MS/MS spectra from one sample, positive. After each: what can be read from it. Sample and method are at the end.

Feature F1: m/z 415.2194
70.0665 = 25; 86.0962 = 10 = C5H12N+; 98.0602 = 3; 102.0547 = 3; 110.0701 = 3; 129.1023 = 6 = C6H13N2O+; 183.1492 = 10 = C10H19N2O+; 187.0717 = 45 = C7H11N2O4+; 199.1074 = 59 = C9H15N2O3+; 200.1110 = 6
205.0825 = 24 = C7H13N2O5+; 211.1447 = 7 = C11H19N2O2+; 227.1026 = 45 = C10H15N2O4+; 228.1076 = 7; 284.1235 = 5 = C12H18N3O5+; 302.1350 = 100 = C12H20N3O6+; 303.1373 = 15; 415.2206 = 8 = C18H31N4O7+ precursor
Result: Ion C18H31N4O7+, likely [M+H]+ of C18H30N4O7; structure open. Estimated probability 0.99. tR 0.8 min.
Ranked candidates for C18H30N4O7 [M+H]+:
  CCC(C)C(N)C(=O)N1CCCC1C(=O)NC(CCC(=O)O)C(=O)NCC(=O)O (in silico) (0.09)
  CC(C)CC(N)C(=O)N1CCCC1C(=O)NC(CCC(=O)O)C(=O)NCC(=O)O (in silico) (0.07)
  not listed (0.84)

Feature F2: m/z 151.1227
95.0605 = 2 = C5H7N2+ loss of C4H8; 97.0763 = 1; 108.0809 = 3 = C7H10N+ loss of C2H5N; 109.0764 = 22 = C6H9N2+ loss of C3H6; 110.0841 = 14; 111.0868 = 1; 122.0831 = 1; 123.0917 = 4 = C7H11N2+ loss of C2H4; 134.0959 = 1 = C9H12N+ loss of NH3; 135.0941 = 2
136.1004 = 3 = C8H12N2+•; 149.1094 = 1; 151.1230 = 100 = C9H15N2+ precursor
Result: The ion is C9H15N2+. Estimated probability 0.99. tR 0.8 min.

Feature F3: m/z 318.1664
70.0665 = 10; 84.0455 = 32 = C4H6NO+; 84.0810 = 18 = C5H10N+; 86.0970 = 28 = C5H12N+; 102.0555 = 100 = C4H8NO2+; 110.0722 = 7 = C5H8N3+; 124.0402 = 22 = C6H6NO2+; 126.0560 = 13 = C6H8NO2+; 127.0873 = 16 = C6H11N2O+; 129.1021 = 34 = C6H13N2O+
130.0854 = 16 = C6H12NO2+; 132.1018 = 33 = C6H14NO2+; 141.0657 = 80 = C6H9N2O2+; 142.0509 = 9 = C6H8NO3+; 144.0648 = 7 = C6H10NO3+; 147.1151 = 12; 155.0820 = 24 = C7H11N2O2+; 159.0760 = 85 = C6H11N2O3+; 183.1494 = 8 = C10H19N2O+; 187.0703 = 15
197.1269 = 14; 243.1347 = 13 = C11H19N2O4+ loss of C2H5NO2
Result: Ion C13H24N3O6+, likely [M+H]+ of C13H23N3O6; structure open. Estimated probability 0.97. tR 0.8 min.
Ranked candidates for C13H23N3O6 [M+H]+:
  Gly-Glu-Leu, CC(C)CC(NC(=O)C(CCC(=O)O)NC(=O)CN)C(=O)O (0.12)
  Gly-Glu-Ile, CCC(C)C(NC(=O)C(CCC(=O)O)NC(=O)CN)C(=O)O (0.08)
  not listed (0.80)

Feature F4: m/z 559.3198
72.0811 = 3 = C4H10N+; 86.0971 = 6 = C5H12N+; 116.0704 = 3 = C5H10NO2+; 156.1120 = 6; 158.0928 = 6 = C6H12N3O2+; 173.0567 = 5; 175.1183 = 22 = C6H15N4O2+; 185.0562 = 4; 188.0687 = 4 = C7H6N7+; 201.1227 = 4 = C9H17N2O3+
202.0821 = 6 = C7H12N3O4+; 230.0760 = 12; 244.1284 = 6; 271.1776 = 15 = C12H23N4O3+; 272.1239 = 14; 288.2016 = 4; 343.1591 = 5 = C9H23N6O8+; 370.2458 = 3; 387.2708 = 24 = C17H35N6O4+; 388.2731 = 5
444.2067 = 3 = C18H30N5O8+; 559.3198 = 100 = C23H43N8O8+ precursor
Result: Ion C23H43N8O8+, likely [M+H]+ of C23H42N8O8; structure open. Estimated probability 0.95. tR 0.8 min.
Ranked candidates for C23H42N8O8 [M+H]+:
  CC(C)CC(NC(=O)C(NC(=O)C(CC(=O)O)NC(=O)CN)C(C)C)C(=O)NC(CCCNC(=N)N)C(=O)O (in silico) (0.11)
  not listed (0.89)

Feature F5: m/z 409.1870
144.0802 = 7 = C10H10N+; 146.0598 = 27 = C9H8NO+; 159.0908 = 5 = C10H11N2+; 188.0704 = 100 = C11H10NO2+; 189.0744 = 12; 205.0971 = 17 = C11H13N2O2+
Result: The ion is C22H25N4O4+. Class: Indoles and derivatives. Estimated probability 0.99. tR 0.9 min.
Ranked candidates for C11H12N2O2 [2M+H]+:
  Tryptophan, NC(Cc1c[nH]c2ccccc12)C(=O)O (0.30)
  not listed (0.70)

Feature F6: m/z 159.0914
90.0451 = 5; 103.0541 = 7 = C8H7+ loss of C2H4N2; 105.0704 = 10 = C8H9+ loss of C2H2N2; 115.0544 = 67 = C9H7+ loss of CH4N2; 116.0554 = 20; 117.0571 = 91 = C8H7N+•; 118.0653 = 8 = C8H8N+ loss of C2H3N; 130.0645 = 100 = C9H8N+ loss of CH3N; 131.0687 = 13; 132.0800 = 77 = C9H10N+ loss of HCN
133.0633 = 3; 133.0840 = 7; 140.0503 = 8; 142.0650 = 31 = C10H8N+ loss of NH3; 143.0719 = 10; 157.0742 = 3; 159.0921 = 13 = C10H11N2+ precursor
Result: Ion C10H11N2+, likely [M+H]+ of C10H10N2; structure open. Estimated probability 0.94. tR 0.9 min.
Ranked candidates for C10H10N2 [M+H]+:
  1,2,3,4-tetrahydropyrrolo[2,3-b]indole, c1ccc2c3c([nH]c2c1)NCC3 (0.39)
  3-(aziridin-2-yl)-1H-indole, c1ccc2c(C3CN3)c[nH]c2c1 (0.10)
  2-(1H-indol-3-yl)ethanimine, N=CCc1c[nH]c2ccccc12 (0.06)
  not listed (0.45)

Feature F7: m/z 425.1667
86.0988 = 4; 103.0526 = 7; 110.0690 = 6; 115.0499 = 9 = C4H7N2O2+; 120.0802 = 100 = C8H10N+; 121.0836 = 7; 129.1020 = 7 = C6H13N2O+; 131.0815 = 10 = C5H11N2O2+; 136.0770 = 5; 141.1021 = 4
147.1136 = 4; 157.0602 = 23 = C6H9N2O3+; 175.0708 = 18 = C6H11N2O4+; 183.1493 = 4 = C10H19N2O+; 187.1075 = 4 = C8H15N2O3+; 203.0683 = 11 = C10H9N3O2+•; 205.1031 = 4; 209.0938 = 3; 213.1028 = 4 = C13H13N2O+; 223.1088 = 12 = C11H15N2O3+
224.1084 = 4; 235.1048 = 11 = C7H15N4O5+
Result: Ion C18H25N4O8+, likely [M+H]+ of C18H24N4O8; structure open. Estimated probability 0.96. tR 0.9 min.

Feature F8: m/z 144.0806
89.0386 = 9 = C7H5+ loss of C3H5N; 90.0435 = 3; 91.0549 = 21 = C7H7+ loss of C3H3N; 103.0555 = 14; 115.0537 = 76 = C9H7+ loss of CH3N; 116.0600 = 20; 117.0580 = 47 = C8H7N+•; 118.0623 = 6; 126.0476 = 4; 127.0528 = 5
128.0500 = 8 = C9H6N+ loss of CH4; 129.0555 = 5; 142.0629 = 19; 144.0806 = 100 = C10H10N+ precursor
Result: The ion is C10H10N+. Estimated probability 1.00. tR 1.1 min.

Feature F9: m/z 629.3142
84.0815 = 2 = C5H10N+; 86.0978 = 8; 102.0557 = 6 = C4H8NO2+; 129.1013 = 5; 130.0870 = 6 = C6H12NO2+; 147.1116 = 18; 197.1284 = 3 = C10H17N2O2+; 213.0848 = 3; 215.1388 = 3 = C10H19N2O3+; 241.0809 = 11
242.1875 = 2 = C12H24N3O2+; 260.1964 = 16 = C12H26N3O3+; 261.2004 = 2; 342.1264 = 3; 352.1114 = 2 = C10H18N5O9+; 370.1250 = 11 = C15H20N3O8+; 371.2294 = 2; 437.2036 = 2; 455.2140 = 2 = C20H31N4O8+; 584.3483 = 2
611.3060 = 2 = C27H43N6O10+ loss of H2O; 629.3143 = 100 = C27H45N6O11+ precursor
Result: Ion C27H45N6O11+, likely [M+H]+ of C27H44N6O11; structure open. Estimated probability 0.94. tR 1.2 min.
Ranked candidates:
  CCC(C)C(NC(=O)C(CCC(=O)O)NC(=O)C(CCC(=O)O)NC(=O)C1CCC(=O)N1)C(=O)NC(CCCCN)C(=O)O as [M+H]+ (in silico) (0.08)
  CC(C)CC(NC(=O)C(CCC(=O)O)NC(=O)C(CCC(=O)O)NC(=O)C1CCC(=O)N1)C(=O)NC(CCCCN)C(=O)O as [M+H]+ (in silico) (0.07)
  CC(C)CC(NC(=O)C(CCC(=O)O)NC(=O)C(CCC(=O)O)NC(=O)C(N)CCC(=O)O)C(=O)NC(CCCCN)C(=O)O as [M+H-H2O]+ (0.03)
  not listed (0.82)

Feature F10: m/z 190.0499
89.0387 = 6 = C7H5+; 116.0494 = 31 = C8H6N+ loss of C2H2O3; 144.0436 = 32 = C9H6NO+ loss of CH2O2; 162.0547 = 100 = C9H8NO2+ loss of CO; 163.0585 = 11
Result: Level 2: Kynurenic acid | C10H7NO3 | [M+H]+ | O=C(O)c1cc(=O)c2ccccc2[nH]1. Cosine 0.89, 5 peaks. tR 1.3 min.

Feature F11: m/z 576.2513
86.0977 = 6; 102.0550 = 8 = C4H8NO2+; 156.1013 = 4 = C8H14NO2+; 173.1290 = 5 = C8H17N2O2+; 201.0872 = 22 = C8H13N2O4+; 201.1227 = 100 = C9H17N2O3+; 202.1256 = 12; 213.0866 = 6 = C9H13N2O4+; 219.0961 = 6; 229.1178 = 37 = C10H17N2O4+
230.0783 = 5 = C8H12N3O5+; 230.1221 = 7; 231.0992 = 7 = C9H15N2O5+; 241.0816 = 14 = C10H13N2O5+; 245.0773 = 6 = C9H13N2O6+; 259.0927 = 10 = C10H15N2O6+; 283.1397 = 8; 301.1489 = 6 = C11H25O9+; 330.1282 = 6; 358.1606 = 18 = C15H24N3O7+
459.2055 = 4; 487.2023 = 6 = C20H31N4O10+ loss of C3H7NO2
Result: Ion C23H38N5O12+, likely [M+H]+ of C23H37N5O12; structure open. Estimated probability 0.98. tR 1.3 min.
Ranked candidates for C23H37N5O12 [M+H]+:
  CC(C)CC(NC(=O)C(N)CC(=O)O)C(=O)NC(CCC(=O)O)C(=O)NC(CCC(=O)O)C(=O)NC(C)C(=O)O (in silico) (0.07)
  CCC(C)C(NC(=O)C(N)CC(=O)O)C(=O)NC(CCC(=O)O)C(=O)NC(CCC(=O)O)C(=O)NC(C)C(=O)O (in silico) (0.05)
  not listed (0.88)

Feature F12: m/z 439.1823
70.0663 = 10 = C4H8N+; 84.0460 = 21; 102.0555 = 72 = C4H8NO2+; 117.0643 = 48; 120.0810 = 76 = C8H10N+; 130.0492 = 11 = C5H8NO3+; 141.0652 = 19 = C6H9N2O2+; 145.0602 = 99 = C5H9N2O3+; 146.0642 = 10; 156.0766 = 11 = C6H10N3O2+
159.0753 = 30; 166.0864 = 100 = C9H12NO2+; 167.0876 = 14; 170.0454 = 12 = C7H8NO4+; 187.0687 = 56; 187.1084 = 33 = C8H15N2O3+; 231.1125 = 51 = C13H15N2O2+; 246.1106 = 10; 274.1030 = 24 = C10H16N3O6+; 277.1183 = 61 = C14H17N2O4+
278.1166 = 12; 284.1601 = 11 = C13H22N3O4+
Result: Ion C19H27N4O8+, likely [M+H]+ of C19H26N4O8; structure open. Class: Polypeptides. Estimated probability 0.98. tR 1.3 min.
Ranked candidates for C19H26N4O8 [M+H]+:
  NC(CO)C(=O)NCC(=O)NC(CCC(=O)O)C(=O)NC(Cc1ccccc1)C(=O)O (in silico) (0.23)
  not listed (0.77)

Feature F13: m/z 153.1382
97.0758 = 5 = C5H9N2+ loss of C4H8; 123.0914 = 100 = C7H11N2+ loss of C2H6; 124.0979 = 35; 153.1389 = 25 = C9H17N2+ precursor
Result: The ion is C9H17N2+. Estimated probability 1.00. tR 1.4 min.

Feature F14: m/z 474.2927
74.0608 = 18 = C3H8NO+; 84.0811 = 13 = C5H10N+; 86.0968 = 25 = C5H12N+; 129.1014 = 35; 130.0866 = 48 = C6H12NO2+; 143.1201 = 14; 147.1128 = 60 = C6H15N2O2+; 169.0969 = 11 = C8H13N2O2+; 169.1345 = 8 = C9H17N2O+; 187.1092 = 8 = C8H15N2O3+
187.1454 = 39 = C9H19N2O2+; 197.0919 = 31 = C9H13N2O3+; 199.1051 = 14 = C4H15N4O5+; 215.1030 = 73 = C9H15N2O4+; 227.1027 = 10 = C10H15N2O4+; 260.1967 = 44 = C12H26N3O3+; 282.1812 = 23 = C14H24N3O3+; 284.1237 = 10 = C12H18N3O5+; 310.1739 = 17; 361.2448 = 22 = C16H33N4O5+
456.2803 = 9 = C21H38N5O6+ loss of H2O; 474.2929 = 100 = C21H40N5O7+ precursor
Result: Ion C21H40N5O7+, likely [M+H]+ of C21H39N5O7; structure open. Estimated probability 0.96. tR 1.4 min.
Ranked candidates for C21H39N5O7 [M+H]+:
  CC(=O)NC(C)C(=O)NC(C(=O)NC(CC(C)C)C(=O)NC(CCCCN)C(=O)O)C(C)O (in silico) (0.13)
  not listed (0.87)

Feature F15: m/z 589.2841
72.0818 = 16 = C4H10N+; 86.0976 = 8 = C5H12N+; 130.0490 = 16; 147.0762 = 79 = C5H11N2O3+; 148.0809 = 7; 185.0544 = 13; 185.1641 = 10 = C10H21N2O+; 202.0853 = 11; 203.0651 = 35; 230.0761 = 31
231.0610 = 71 = C8H11N2O6+; 232.0623 = 9; 243.1317 = 9 = C6H19N4O6+; 245.0773 = 9; 260.1605 = 72 = C11H22N3O4+; 302.1344 = 29 = C12H20N3O6+; 303.1375 = 7; 329.1466 = 25; 330.1309 = 100 = C13H20N3O7+; 331.1314 = 20
358.1613 = 7 = C15H24N3O7+; 443.2166 = 11
Result: Ion C24H41N6O11+, likely [M+H]+ of C24H40N6O11; structure open. Class: Carboxylic acids and derivatives. Estimated probability 0.97. tR 1.5 min.

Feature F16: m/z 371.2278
70.0665 = 6; 84.0800 = 9 = C5H10N+; 86.0968 = 10 = C5H12N+; 111.0891 = 4; 115.0842 = 5; 116.0763 = 5; 127.0853 = 10; 129.1027 = 100 = C6H13N2O+; 130.1037 = 9; 141.1017 = 6 = C7H13N2O+
155.0788 = 7; 169.0964 = 4 = C8H13N2O2+; 195.1102 = 6; 222.1231 = 10 = C11H16N3O2+; 223.1071 = 4 = C11H15N2O3+; 240.1331 = 15 = C11H18N3O3+; 258.1436 = 8 = C11H20N3O4+; 270.1806 = 10 = C13H24N3O3+; 371.2293 = 11 = C17H31N4O5+ precursor
Result: The ion is C17H31N4O5+. Estimated probability 1.00. tR 1.7 min.
Ranked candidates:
  Glu-Lys-Leu, CC(C)CC(NC(=O)C(CCCCN)NC(=O)C(N)CCC(=O)O)C(=O)O as [M+H-H2O]+ (0.06)
  CC(C)CC(NC(=O)C(CCCCN)NC(=O)C1CCC(=O)N1)C(=O)O as [M+H]+ (in silico) (0.04)
  Glu-Lys-Ile, CCC(C)C(NC(=O)C(CCCCN)NC(=O)C(N)CCC(=O)O)C(=O)O as [M+H-H2O]+ (0.04)
  not listed (0.86)

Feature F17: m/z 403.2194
72.0824 = 12; 86.0971 = 37 = C5H12N+; 87.0981 = 4; 127.0843 = 4; 129.1017 = 100 = C6H13N2O+; 134.0453 = 4 = C4H8NO4+; 142.0868 = 11 = C7H12NO2+; 155.0883 = 4; 157.0980 = 35 = C7H13N2O2+; 185.1673 = 4
187.1092 = 17 = C8H15N2O3+; 187.1449 = 9 = C9H19N2O2+; 201.1243 = 7 = C9H17N2O3+; 215.1027 = 6 = C9H15N2O4+; 247.1271 = 26
Result: Ion C17H31N4O7+, likely [M+H]+ of C17H30N4O7; structure open. Estimated probability 0.99. tR 1.9 min.
Ranked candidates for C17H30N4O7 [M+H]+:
  CC(C)CC(NC(=O)C(NC(=O)CN)C(C)C)C(=O)NC(CC(=O)O)C(=O)O (in silico) (0.18)
  CCC(C)C(NC(=O)C(NC(=O)CN)C(C)C)C(=O)NC(CC(=O)O)C(=O)O (in silico) (0.03)
  not listed (0.79)

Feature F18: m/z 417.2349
72.0827 = 11; 86.0969 = 45 = C5H12N+; 116.0697 = 8; 129.1019 = 100 = C6H13N2O+; 130.0493 = 5 = C5H8NO3+; 130.1040 = 9; 143.1191 = 8 = C7H15N2O+; 147.1090 = 6; 148.0599 = 29 = C5H10NO4+; 157.0964 = 24 = C7H13N2O2+
215.1422 = 6; 261.1439 = 46 = C11H21N2O5+; 262.1462 = 7; 399.2208 = 5
Result: Ion C18H33N4O7+, likely [M+H]+ of C18H32N4O7; structure open. Estimated probability 0.98. tR 2.1 min.
Ranked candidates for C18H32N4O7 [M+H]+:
  CC(C)CC(NC(=O)C(NC(=O)CN)C(C)C)C(=O)NC(CCC(=O)O)C(=O)O (in silico) (0.08)
  CCC(C)C(NC(=O)C(NC(=O)CN)C(C)C)C(=O)NC(CCC(=O)O)C(=O)O (in silico) (0.04)
  not listed (0.88)

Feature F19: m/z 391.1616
84.0453 = 6 = C4H6NO+; 102.0550 = 18 = C4H8NO2+; 130.0650 = 7 = C9H8N+; 132.0795 = 8; 141.0649 = 16; 142.0541 = 3; 144.0801 = 8 = C10H10N+; 146.0596 = 37 = C9H8NO+; 147.0638 = 4; 159.0892 = 22
170.0609 = 3; 188.0703 = 100 = C11H10NO2+; 189.0735 = 21; 205.0976 = 9 = C11H13N2O2+; 206.1049 = 3
Result: Ion C18H23N4O6+, likely [M+H]+ of C18H22N4O6; structure open. Estimated probability 1.00. tR 2.1 min.
Ranked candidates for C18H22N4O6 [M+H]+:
  NCC(=O)NC(CCC(=O)O)C(=O)NC(Cc1c[nH]c2ccccc12)C(=O)O (0.30)
  NC(CCC(=O)O)C(=O)NCC(=O)NC(Cc1c[nH]c2ccccc12)C(=O)O (0.05)
  not listed (0.65)

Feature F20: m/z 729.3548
124.0872 = 27 = C6H10N3+; 136.0737 = 9; 187.1059 = 4; 211.1465 = 5; 227.1140 = 70; 233.1268 = 10 = C9H13N8+; 242.1310 = 8 = C16H18O2+•; 261.1238 = 10 = C14H17N2O3+; 281.1259 = 5; 338.1455 = 7
356.1564 = 27; 357.1566 = 6; 469.2377 = 5; 491.2613 = 6; 503.2471 = 5; 504.2563 = 4; 566.2946 = 18; 626.3318 = 9 = C31H44N7O7+; 654.3229 = 5 = C32H44N7O8+ loss of C2H5NO2; 655.3242 = 6 = C31H43N8O8+ loss of C3H6O2
711.3499 = 6 = C34H47N8O9+ loss of H2O; 729.3559 = 100 = C34H49N8O10+ precursor
Result: Ion C34H49N8O10+, likely [M+H]+ of C34H48N8O10; structure open. Class: Polypeptides. Estimated probability 0.96. tR 2.3 min.

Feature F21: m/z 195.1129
94.0676 = 6; 107.0499 = 3; 109.0765 = 4 = C6H9N2+ loss of C4H6O2; 121.0749 = 9; 135.0435 = 3; 135.0923 = 39 = C8H11N2+ loss of C2H4O2; 136.0997 = 91 = C8H12N2+•; 137.0707 = 4; 137.1024 = 9; 149.1069 = 100 = C9H13N2+ loss of CH2O2
150.1137 = 53; 151.1212 = 9; 177.1024 = 17 = C10H13N2O+ loss of H2O; 195.1127 = 61 = C10H15N2O2+ precursor
Result: Ion C10H15N2O2+, likely [M+H]+ of C10H14N2O2; structure open. Estimated probability 0.99. tR 2.5 min.

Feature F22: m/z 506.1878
84.0456 = 10; 102.0548 = 25 = C4H8NO2+; 129.1052 = 8; 130.0491 = 9; 130.0652 = 13 = C9H8N+; 136.0761 = 12 = C8H10NO+; 145.0604 = 22 = C5H9N2O3+; 146.0612 = 12 = C9H8NO+; 159.0912 = 34 = C10H11N2+; 160.0957 = 6
169.0960 = 8; 170.0455 = 6; 173.0531 = 24; 187.0741 = 10 = C10H9N3O+•; 188.0711 = 100 = C11H10NO2+; 189.0764 = 17; 205.0977 = 36 = C11H13N2O2+; 270.1189 = 10; 274.1062 = 7; 302.0976 = 14 = C11H16N3O7+
316.1291 = 18 = C16H18N3O4+; 317.1322 = 6
Result: Ion C22H28N5O9+, likely [M+H]+ of C22H27N5O9; structure open. Estimated probability 0.96. tR 2.7 min.
Ranked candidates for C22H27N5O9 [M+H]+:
  NC(CC(=O)O)C(=O)NCC(=O)NC(CCC(=O)O)C(=O)NC(Cc1c[nH]c2ccccc12)C(=O)O (in silico) (0.21)
  not listed (0.79)

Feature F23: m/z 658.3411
195.0762 = 24 = C9H11N2O3+; 212.1033 = 81 = C9H14N3O3+; 213.1055 = 10; 227.1009 = 23; 229.1168 = 14 = C8H15N5O3+•; 282.1083 = 10; 306.1089 = 9; 323.1344 = 9; 324.1189 = 39; 326.1703 = 27 = C15H24N3O5+
327.1735 = 9; 341.1456 = 100; 342.1479 = 26; 395.1913 = 9; 423.1888 = 22; 427.1783 = 9 = C13H27N6O10+; 440.2134 = 71; 441.2137 = 17 = C22H33O9+; 522.2552 = 9; 539.2817 = 35 = C24H39N6O8+
544.2971 = 9; 658.3394 = 26 = C28H48N7O11+ precursor
Result: Ion C28H48N7O11+, likely [M+H]+ of C28H47N7O11; structure open. Estimated probability 0.97. tR 2.7 min.
Ranked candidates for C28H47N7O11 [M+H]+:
  CC(C)C(NC(=O)C(CCC(=O)O)NC(=O)C1CCCN1C(=O)C(N)CC(N)=O)C(=O)NC(C(=O)NC(C(=O)O)C(C)O)C(C)C (in silico) (0.19)
  not listed (0.81)

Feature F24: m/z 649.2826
84.0814 = 6 = C5H10N+; 102.0549 = 11 = C4H8NO2+; 120.0804 = 42 = C8H10N+; 121.0843 = 4; 129.1023 = 20 = C6H13N2O+; 130.0856 = 15 = C6H12NO2+; 147.1127 = 27 = C6H15N2O2+; 199.0698 = 2; 213.1246 = 2 = C10H17N2O3+; 227.0658 = 8 = C9H11N2O5+
231.1140 = 4 = C13H15N2O2+; 249.1219 = 3; 276.1703 = 5 = C15H22N3O2+; 294.1814 = 27 = C15H24N3O3+; 295.1848 = 7; 328.1132 = 4; 338.1023 = 2; 356.1099 = 9; 405.2157 = 7; 423.2229 = 6
631.2672 = 2; 649.2816 = 100 = C29H41N6O11+ precursor
Result: Ion C29H41N6O11+, likely [M+H]+ of C29H40N6O11; structure open. Estimated probability 0.93. tR 2.8 min.
Ranked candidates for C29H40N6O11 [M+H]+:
  NCCCCC(NC(=O)C(Cc1ccccc1)NC(=O)C(CCC(=O)O)NC(=O)C(CC(=O)O)NC(=O)C1CCC(=O)N1)C(=O)O (in silico) (0.22)
  not listed (0.78)

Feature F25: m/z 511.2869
70.0659 = 23 = C4H8N+; 86.0971 = 20 = C5H12N+; 116.0701 = 21 = C5H10NO2+; 141.1018 = 83 = C7H13N2O+; 169.0969 = 100 = C8H13N2O2+; 171.0750 = 21 = C5H9N5O2+•; 183.1489 = 67 = C10H19N2O+; 195.0766 = 22 = C9H11N2O3+; 196.0600 = 27 = C9H10NO4+; 211.1441 = 51 = C11H19N2O2+
213.0876 = 36; 227.1013 = 24; 230.1114 = 42; 264.1696 = 35; 282.1790 = 33; 325.1873 = 62 = C15H25N4O4+; 326.1713 = 33 = C15H24N3O5+; 351.2042 = 23 = C17H27N4O4+; 396.2252 = 53 = C18H30N5O5+; 397.2151 = 23
440.2516 = 20 = C20H34N5O6+ loss of C3H5NO; 511.2852 = 41 = C23H39N6O7+ precursor
Result: Ion C23H39N6O7+, likely [M+H]+ of C23H38N6O7; structure open. Estimated probability 0.92. tR 2.8 min.
Ranked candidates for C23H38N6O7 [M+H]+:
  CC(C)CC(NC(=O)C1CCCN1C(=O)C(C)N)C(=O)NC(CC(N)=O)C(=O)N1CCCC1C(=O)O (in silico) (0.17)
  not listed (0.83)

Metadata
Source given for the study: food metagenome
Instrument: maXis
Preparation in this study: Ethanol-water (19:1) extraction using FoodOmics protocol; sulfadimethoxine internal standard; C18 reverse-phase UHPLC; Bruker maXis Impact HD, ESI positive, MS and MS/MS.
Material: ground meat
Strain: conventional ground beef
Extract: ethanol-water (19:1)
Method: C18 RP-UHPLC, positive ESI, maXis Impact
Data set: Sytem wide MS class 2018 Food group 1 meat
